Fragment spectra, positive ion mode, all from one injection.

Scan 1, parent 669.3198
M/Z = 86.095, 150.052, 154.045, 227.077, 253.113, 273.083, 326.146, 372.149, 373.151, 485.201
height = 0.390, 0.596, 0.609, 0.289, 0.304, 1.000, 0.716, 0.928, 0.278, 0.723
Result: Unknown. Eluted at 91 s.

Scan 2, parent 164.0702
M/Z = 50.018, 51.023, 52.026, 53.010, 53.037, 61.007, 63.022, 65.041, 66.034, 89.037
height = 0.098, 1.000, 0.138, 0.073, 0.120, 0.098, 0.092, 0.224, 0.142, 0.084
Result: Ion C9H10NO2+, likely [M+H]+ of C9H9NO2; structure open. Eluted at 93 s.
Peaks:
  51.023 = C4H3+
  53.037 = C4H5+
  63.022 = C5H3+
  66.034 = C4H4N+
  89.037 = C7H5+

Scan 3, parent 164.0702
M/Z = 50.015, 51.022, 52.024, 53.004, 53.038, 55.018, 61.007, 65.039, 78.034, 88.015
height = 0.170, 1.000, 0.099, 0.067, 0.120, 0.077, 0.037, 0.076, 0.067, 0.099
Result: Composition C9H10NO2+; not identified further. Eluted at 93 s.
Peaks:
  51.022 = C4H3+
  53.004 = C3HO+
  53.038 = C4H5+
  55.018 = C3H3O+
  65.039 = C5H5+
  78.034 = C5H4N+

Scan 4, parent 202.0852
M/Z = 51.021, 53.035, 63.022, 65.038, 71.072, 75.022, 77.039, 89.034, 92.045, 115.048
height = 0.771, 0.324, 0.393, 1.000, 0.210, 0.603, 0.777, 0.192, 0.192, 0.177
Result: Composition C12H12NO2+; not identified further. This ion alone may not settle the call. Eluted at 95 s.
Peaks:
  51.021 = C4H3+
  63.022 = C5H3+
  65.038 = C5H5+
  77.039 = C6H5+

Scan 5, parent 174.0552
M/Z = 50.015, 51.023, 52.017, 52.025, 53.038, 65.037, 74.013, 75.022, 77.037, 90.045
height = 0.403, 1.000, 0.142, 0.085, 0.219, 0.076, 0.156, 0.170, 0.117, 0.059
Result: The ion is best explained as C10H8NO2+. Eluted at 97 s.
Peaks:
  51.023 = C4H3+
  52.017 = C3H2N+
  53.038 = C4H5+
  65.037 = C5H5+
  77.037 = C6H5+

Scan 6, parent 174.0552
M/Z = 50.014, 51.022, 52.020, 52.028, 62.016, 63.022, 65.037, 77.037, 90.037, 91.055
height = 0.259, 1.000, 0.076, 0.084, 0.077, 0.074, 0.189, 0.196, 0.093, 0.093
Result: Precursor ion composition C10H8NO2+; no structure assigned. Eluted at 98 s.
Peaks:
  51.022 = C4H3+
  63.022 = C5H3+
  65.037 = C5H5+
  77.037 = C6H5+
  91.055 = C7H7+

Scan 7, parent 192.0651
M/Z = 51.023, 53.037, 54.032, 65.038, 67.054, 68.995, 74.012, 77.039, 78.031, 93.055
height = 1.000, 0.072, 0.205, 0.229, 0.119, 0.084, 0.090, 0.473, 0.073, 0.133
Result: Ion C10H10NO3+, likely [M+H]+ of C10H9NO3; structure open. Eluted at 100 s.
Peaks:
  51.023 = C4H3+
  53.037 = C4H5+
  54.032 = C3H4N+
  65.038 = C5H5+
  67.054 = C5H7+
  68.995 = C3HO2+
  77.039 = C6H5+

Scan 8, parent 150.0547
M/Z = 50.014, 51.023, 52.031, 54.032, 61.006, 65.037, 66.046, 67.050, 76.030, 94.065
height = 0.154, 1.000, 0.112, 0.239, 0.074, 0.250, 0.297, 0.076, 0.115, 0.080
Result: Composition C8H8NO2+; not identified further. Eluted at 100 s.
Peaks:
  51.023 = C4H3+
  54.032 = C3H4N+
  65.037 = C5H5+
  94.065 = C6H8N+

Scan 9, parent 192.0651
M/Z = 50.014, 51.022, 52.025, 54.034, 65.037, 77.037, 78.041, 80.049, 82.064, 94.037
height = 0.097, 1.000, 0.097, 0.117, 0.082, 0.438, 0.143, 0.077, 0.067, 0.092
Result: Ion C10H10NO3+, likely [M+H]+ of C10H9NO3; structure open. Eluted at 101 s.
Peaks:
  51.022 = C4H3+
  54.034 = C3H4N+
  65.037 = C5H5+
  77.037 = C6H5+
  80.049 = C5H6N+

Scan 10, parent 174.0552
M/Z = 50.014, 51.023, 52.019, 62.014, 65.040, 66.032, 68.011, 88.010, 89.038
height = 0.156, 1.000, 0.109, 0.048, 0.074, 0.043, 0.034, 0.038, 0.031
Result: Level 4: C10H8NO2+. Eluted at 101 s.
Peaks:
  51.023 = C4H3+
  52.019 = C3H2N+
  65.040 = C5H5+
  66.032 = C4H4N+

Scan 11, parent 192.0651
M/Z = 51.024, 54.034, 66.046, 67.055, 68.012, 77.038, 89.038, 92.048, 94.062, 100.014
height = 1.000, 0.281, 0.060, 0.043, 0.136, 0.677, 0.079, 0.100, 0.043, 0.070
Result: Composition C10H10NO3+; not identified further. Eluted at 101 s.
Peaks:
  51.024 = C4H3+
  54.034 = C3H4N+
  67.055 = C5H7+
  68.012 = C3H2NO+
  77.038 = C6H5+
  89.038 = C7H5+
  92.048 = C6H6N+

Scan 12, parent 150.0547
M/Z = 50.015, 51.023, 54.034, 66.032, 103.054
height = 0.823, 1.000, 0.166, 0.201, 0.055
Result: Composition C8H8NO2+; not identified further. Eluted at 101 s.
Peaks:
  51.023 = C4H3+
  54.034 = C3H4N+
  66.032 = C4H4N+

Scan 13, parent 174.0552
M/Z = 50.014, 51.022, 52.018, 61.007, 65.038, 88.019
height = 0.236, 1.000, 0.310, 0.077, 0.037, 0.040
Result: Precursor ion composition C10H8NO2+; no structure assigned. Eluted at 103 s.
Peaks:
  51.022 = C4H3+
  52.018 = C3H2N+

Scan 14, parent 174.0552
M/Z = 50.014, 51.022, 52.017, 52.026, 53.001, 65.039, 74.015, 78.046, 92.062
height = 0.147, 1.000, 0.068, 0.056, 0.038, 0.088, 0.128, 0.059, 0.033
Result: Formula only (level 4): ion C10H8NO2+; adduct uncertain. Eluted at 103 s.
Peaks:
  51.022 = C4H3+
  52.017 = C3H2N+
  65.039 = C5H5+

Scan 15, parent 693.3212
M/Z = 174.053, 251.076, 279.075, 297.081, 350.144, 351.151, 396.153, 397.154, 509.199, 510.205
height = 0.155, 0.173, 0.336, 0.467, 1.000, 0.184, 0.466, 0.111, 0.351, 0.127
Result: Unknown. Eluted at 108 s.

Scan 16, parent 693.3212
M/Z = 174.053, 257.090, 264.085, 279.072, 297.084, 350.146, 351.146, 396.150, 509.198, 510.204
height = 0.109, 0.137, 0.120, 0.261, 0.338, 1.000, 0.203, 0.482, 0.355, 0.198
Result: Unknown. Eluted at 109 s.

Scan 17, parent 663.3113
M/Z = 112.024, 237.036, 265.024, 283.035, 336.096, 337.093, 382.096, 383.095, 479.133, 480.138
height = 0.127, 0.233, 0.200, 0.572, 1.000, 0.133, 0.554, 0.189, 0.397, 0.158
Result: Unassigned. Eluted at 112 s.

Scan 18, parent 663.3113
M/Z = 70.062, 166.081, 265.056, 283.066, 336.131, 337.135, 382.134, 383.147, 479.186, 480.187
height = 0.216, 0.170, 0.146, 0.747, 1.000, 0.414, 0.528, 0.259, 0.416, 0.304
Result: No confident match or formula. Eluted at 114 s.

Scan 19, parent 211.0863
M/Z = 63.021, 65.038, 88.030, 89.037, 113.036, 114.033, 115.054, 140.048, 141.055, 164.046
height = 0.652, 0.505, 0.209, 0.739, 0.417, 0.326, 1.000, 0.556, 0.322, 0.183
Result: Ion C13H11N2O+, likely [M+H]+ of C13H10N2O; structure open. Eluted at 114 s.
Peaks:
  63.021 = C5H3+
  65.038 = C5H5+
  89.037 = C7H5+
  115.054 = C9H7+
  140.048 = C10H6N+

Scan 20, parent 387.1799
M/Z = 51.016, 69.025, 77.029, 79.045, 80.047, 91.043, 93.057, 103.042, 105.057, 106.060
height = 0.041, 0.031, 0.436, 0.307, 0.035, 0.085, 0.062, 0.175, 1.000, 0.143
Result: Unknown. Eluted at 116 s.

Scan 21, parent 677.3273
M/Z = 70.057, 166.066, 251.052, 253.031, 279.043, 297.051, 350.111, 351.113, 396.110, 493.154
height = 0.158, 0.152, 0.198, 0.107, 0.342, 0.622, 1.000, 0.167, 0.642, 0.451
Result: Not annotated. Eluted at 117 s.

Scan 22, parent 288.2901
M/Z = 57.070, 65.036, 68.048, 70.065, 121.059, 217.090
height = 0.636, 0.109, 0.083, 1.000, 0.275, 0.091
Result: Composition C17H38NO2+; not identified further. Class: Fatty Acyls. Eluted at 118 s.
Peaks:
  57.070 = C4H9+

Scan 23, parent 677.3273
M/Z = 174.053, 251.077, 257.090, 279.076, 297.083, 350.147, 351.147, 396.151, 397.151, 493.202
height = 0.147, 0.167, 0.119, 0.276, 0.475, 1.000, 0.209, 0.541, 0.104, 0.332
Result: Unassigned. Eluted at 118 s.

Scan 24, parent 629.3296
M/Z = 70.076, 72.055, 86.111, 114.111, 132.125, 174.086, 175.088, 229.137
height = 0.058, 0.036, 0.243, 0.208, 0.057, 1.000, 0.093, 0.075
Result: Unknown. Eluted at 122 s.

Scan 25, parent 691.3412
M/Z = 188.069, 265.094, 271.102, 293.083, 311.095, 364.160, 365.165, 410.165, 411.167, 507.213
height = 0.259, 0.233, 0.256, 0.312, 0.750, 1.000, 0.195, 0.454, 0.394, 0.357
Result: Unknown. Eluted at 127 s.

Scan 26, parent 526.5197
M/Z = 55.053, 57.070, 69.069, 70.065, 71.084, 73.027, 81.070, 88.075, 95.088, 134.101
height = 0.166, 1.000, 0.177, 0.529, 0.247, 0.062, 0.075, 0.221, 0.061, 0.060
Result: Composition C33H68NO3+; not identified further. Eluted at 148 s.
Peaks:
  55.053 = C4H7+
  57.070 = C4H9+
  69.069 = C5H9+
  71.084 = C5H11+
  73.027 = C3H5O2+
  81.070 = C6H9+

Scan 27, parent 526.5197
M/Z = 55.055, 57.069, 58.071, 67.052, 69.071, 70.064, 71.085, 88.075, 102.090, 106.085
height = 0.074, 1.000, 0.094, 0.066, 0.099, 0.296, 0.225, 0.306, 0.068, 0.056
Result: Composition C33H68NO3+; not identified further. Eluted at 148 s.
Peaks:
  55.055 = C4H7+
  57.069 = C4H9+
  69.071 = C5H9+
  71.085 = C5H11+

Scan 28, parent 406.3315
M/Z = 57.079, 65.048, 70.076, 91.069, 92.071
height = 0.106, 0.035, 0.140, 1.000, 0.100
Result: No confident match or formula. Eluted at 149 s.

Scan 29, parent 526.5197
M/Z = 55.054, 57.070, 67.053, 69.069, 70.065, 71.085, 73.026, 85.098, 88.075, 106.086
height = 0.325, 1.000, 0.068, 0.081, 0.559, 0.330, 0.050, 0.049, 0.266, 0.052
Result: Composition C33H68NO3+; not identified further. Eluted at 154 s.
Peaks:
  55.054 = C4H7+
  57.070 = C4H9+
  67.053 = C5H7+
  69.069 = C5H9+
  71.085 = C5H11+

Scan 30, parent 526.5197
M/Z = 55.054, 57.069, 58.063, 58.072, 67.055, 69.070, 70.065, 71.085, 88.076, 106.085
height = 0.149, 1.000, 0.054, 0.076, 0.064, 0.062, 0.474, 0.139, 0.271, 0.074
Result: Composition C33H68NO3+; not identified further. Eluted at 154 s.
Peaks:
  55.054 = C4H7+
  57.069 = C4H9+
  67.055 = C5H7+
  69.070 = C5H9+
  71.085 = C5H11+

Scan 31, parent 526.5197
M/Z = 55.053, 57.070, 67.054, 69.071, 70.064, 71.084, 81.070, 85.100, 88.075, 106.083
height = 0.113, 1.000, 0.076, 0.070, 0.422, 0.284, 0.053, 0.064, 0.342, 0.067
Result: Composition C33H68NO3+; not identified further. Eluted at 155 s.
Peaks:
  55.053 = C4H7+
  57.070 = C4H9+
  67.054 = C5H7+
  71.084 = C5H11+
  81.070 = C6H9+
  85.100 = C6H13+

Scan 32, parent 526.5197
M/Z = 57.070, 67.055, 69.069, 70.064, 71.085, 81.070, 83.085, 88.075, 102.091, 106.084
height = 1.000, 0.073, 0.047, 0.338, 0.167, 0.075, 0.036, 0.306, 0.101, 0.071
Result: Composition C33H68NO3+; not identified further. Eluted at 156 s.
Peaks:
  57.070 = C4H9+
  67.055 = C5H7+
  69.069 = C5H9+
  71.085 = C5H11+
  81.070 = C6H9+

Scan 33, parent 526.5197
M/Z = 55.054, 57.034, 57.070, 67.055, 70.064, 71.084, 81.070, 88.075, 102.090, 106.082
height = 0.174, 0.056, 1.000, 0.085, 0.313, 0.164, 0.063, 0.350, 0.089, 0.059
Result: Composition C33H68NO3+; not identified further. Eluted at 157 s.
Peaks:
  55.054 = C4H7+
  57.034 = C3H5O+
  57.070 = C4H9+
  67.055 = C5H7+
  71.084 = C5H11+
  81.070 = C6H9+

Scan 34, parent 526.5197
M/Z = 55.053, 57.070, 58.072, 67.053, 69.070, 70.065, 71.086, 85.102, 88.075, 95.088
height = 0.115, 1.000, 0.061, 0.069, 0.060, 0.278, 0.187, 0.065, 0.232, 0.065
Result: Composition C33H68NO3+; not identified further. Eluted at 158 s.
Peaks:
  55.053 = C4H7+
  57.070 = C4H9+
  67.053 = C5H7+
  69.070 = C5H9+
  71.086 = C5H11+
  85.102 = C6H13+

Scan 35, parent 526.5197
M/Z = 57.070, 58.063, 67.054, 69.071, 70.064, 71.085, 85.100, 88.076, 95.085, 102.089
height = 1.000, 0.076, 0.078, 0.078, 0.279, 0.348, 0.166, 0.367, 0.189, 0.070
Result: Composition C33H68NO3+; not identified further. Eluted at 161 s.
Peaks:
  57.070 = C4H9+
  67.054 = C5H7+
  69.071 = C5H9+
  71.085 = C5H11+
  85.100 = C6H13+
  95.085 = C7H11+

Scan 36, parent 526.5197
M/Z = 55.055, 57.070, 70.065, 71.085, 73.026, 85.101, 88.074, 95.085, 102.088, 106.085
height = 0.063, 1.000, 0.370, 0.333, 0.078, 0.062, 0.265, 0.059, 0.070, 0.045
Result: Composition C33H68NO3+; not identified further. Eluted at 161 s.
Peaks:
  55.055 = C4H7+
  57.070 = C4H9+
  71.085 = C5H11+
  85.101 = C6H13+
  95.085 = C7H11+

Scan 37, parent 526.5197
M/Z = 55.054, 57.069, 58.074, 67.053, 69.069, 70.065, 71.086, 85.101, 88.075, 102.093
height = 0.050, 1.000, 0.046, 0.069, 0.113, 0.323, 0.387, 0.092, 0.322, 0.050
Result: Composition C33H68NO3+; not identified further. Eluted at 161 s.
Peaks:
  55.054 = C4H7+
  57.069 = C4H9+
  67.053 = C5H7+
  69.069 = C5H9+
  71.086 = C5H11+
  85.101 = C6H13+

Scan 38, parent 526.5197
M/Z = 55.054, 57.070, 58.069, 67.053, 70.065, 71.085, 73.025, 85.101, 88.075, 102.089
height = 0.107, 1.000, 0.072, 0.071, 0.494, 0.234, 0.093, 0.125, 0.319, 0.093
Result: Composition C33H68NO3+; not identified further. Eluted at 162 s.
Peaks:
  55.054 = C4H7+
  57.070 = C4H9+
  67.053 = C5H7+
  71.085 = C5H11+
  85.101 = C6H13+

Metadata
Organism: Antarctic bacteria
Acquired on: Agilent QTOF
Study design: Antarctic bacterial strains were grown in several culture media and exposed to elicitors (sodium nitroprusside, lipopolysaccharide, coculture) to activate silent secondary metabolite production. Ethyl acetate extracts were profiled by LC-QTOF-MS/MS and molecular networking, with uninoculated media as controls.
Sample metadata: medium: YES
Study: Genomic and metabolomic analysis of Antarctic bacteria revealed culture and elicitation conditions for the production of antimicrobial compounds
